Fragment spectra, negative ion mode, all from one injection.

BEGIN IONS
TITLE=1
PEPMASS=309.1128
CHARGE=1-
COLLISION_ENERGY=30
61.987 29
71.050 61 C4H7O-
146.083 999 C6H12NO3-
217.120 145 C9H17N2O4-
231.040 63
245.155 49
END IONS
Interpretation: Likely formula C11H22N2O6S ([M-H]-, ion C11H21N2O6S-). Class: Carboxylic acids and derivatives. RT 274 s.
Candidates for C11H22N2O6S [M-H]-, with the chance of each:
  0.23 CC(C)(CO)C(O)C(=O)NCCC(=O)NCCS(=O)O (in silico)
  0.77 other

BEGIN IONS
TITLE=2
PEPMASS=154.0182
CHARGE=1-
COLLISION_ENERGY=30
79.958 999
80.965 40 HO3S-
154.017 99 precursor
END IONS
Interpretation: Likely formula C3H9NO4S ([M-H]-, ion C3H8NO4S-). RT 281 s.

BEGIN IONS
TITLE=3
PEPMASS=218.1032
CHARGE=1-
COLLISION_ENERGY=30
59.014 999 C2H3O2-
60.017 31
END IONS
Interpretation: The ion is C9H16NO5-. RT 286 s.

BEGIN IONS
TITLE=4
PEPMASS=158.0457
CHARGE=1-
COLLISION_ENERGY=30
41.004 141 C2HO-
43.020 999 C2H3O-
58.031 93
59.012 67
61.988 41
71.017 29
END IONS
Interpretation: The ion is C6H8NO4-. RT 287 s.

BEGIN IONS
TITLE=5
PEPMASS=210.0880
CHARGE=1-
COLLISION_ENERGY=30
41.999 222 CNO-
58.029 619 C2H4NO-
59.014 66 C2H3O2-
151.051 999 C7H7N2O2-
END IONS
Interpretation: The ion is C9H12N3O3-. RT 291 s.

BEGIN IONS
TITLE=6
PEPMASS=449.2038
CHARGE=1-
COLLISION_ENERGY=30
115.001 172
132.034 123
186.131 328
242.114 166 C10H16N3O4-
315.180 474
333.179 146 C13H25N4O6-
333.194 999
334.177 464 C17H24N3O4-
334.191 195 C18H26N2O4-•
405.204 269
END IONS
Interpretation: Likely formula C21H30N4O7 ([M-H]-, ion C21H29N4O7-). RT 302 s.

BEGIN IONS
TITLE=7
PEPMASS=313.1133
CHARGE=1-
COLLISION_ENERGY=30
59.014 722 C2H3O2-
71.015 229
85.029 102 C4H5O2-
89.025 999 C3H5O3-
99.010 84
101.024 479 C4H5O3-
113.024 225 C5H5O3-
119.035 287 C4H7O4-
131.034 58 C5H7O4-
143.038 152
149.045 62 C5H9O5-
161.046 258 C6H9O5-
179.058 272
253.090 863
END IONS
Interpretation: Likely formula C9H18O8 ([M+CH3COO]-, ion C11H21O10-). RT 312 s.
Candidates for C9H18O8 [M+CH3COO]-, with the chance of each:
  0.27 OCC(O)COC1OC(CO)C(O)C(O)C1O
  0.12 2-(alpha-galactosyl)glycerol, OCC(CO)OC1OC(CO)C(O)C(O)C1O
  0.07 3-(2,3-dihydroxypropoxy)-6-(hydroxymethyl)oxane-2,4,5-triol, OCC(O)COC1C(O)OC(CO)C(O)C1O
  0.04 6-(2,3-dihydroxypropoxymethyl)oxane-2,3,4,5-tetrol, OCC(O)COCC1OC(O)C(O)C(O)C1O
  0.03 CC(O)(CO)OC1OC(CO)C(O)C(O)C1O
  0.47 other

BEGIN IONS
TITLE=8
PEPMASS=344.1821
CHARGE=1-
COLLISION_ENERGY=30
61.988 71
113.028 127
113.039 64 C9H5-
126.059 34
130.087 580 C6H12NO2-
152.074 111
166.084 116 C4H12N3O4-
211.143 65
222.107 134
229.156 272 C11H21N2O3-
247.143 588
265.167 146
309.146 999 C15H21N2O5-
END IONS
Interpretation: Likely formula C15H27N3O6 ([M-H]-, ion C15H26N3O6-). RT 316 s.
Candidates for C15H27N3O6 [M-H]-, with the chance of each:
  0.09 Asp-Val-Leu, CC(C)CC(NC(=O)C(NC(=O)C(N)CC(=O)O)C(C)C)C(=O)O
  0.07 Asp-Val-Ile, CCC(C)C(NC(=O)C(NC(=O)C(N)CC(=O)O)C(C)C)C(=O)O
  0.84 other

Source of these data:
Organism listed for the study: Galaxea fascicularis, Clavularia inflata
Mass spectrometer: ABI Sciex 6600 TripleTOF
Preparation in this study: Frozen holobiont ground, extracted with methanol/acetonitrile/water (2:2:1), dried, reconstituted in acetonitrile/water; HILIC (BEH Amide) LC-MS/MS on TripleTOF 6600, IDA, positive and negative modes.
Material: whole coral holobiont
Time: 72 h
Treatment: control (27 °C)
Method: HILIC, negative mode
Title: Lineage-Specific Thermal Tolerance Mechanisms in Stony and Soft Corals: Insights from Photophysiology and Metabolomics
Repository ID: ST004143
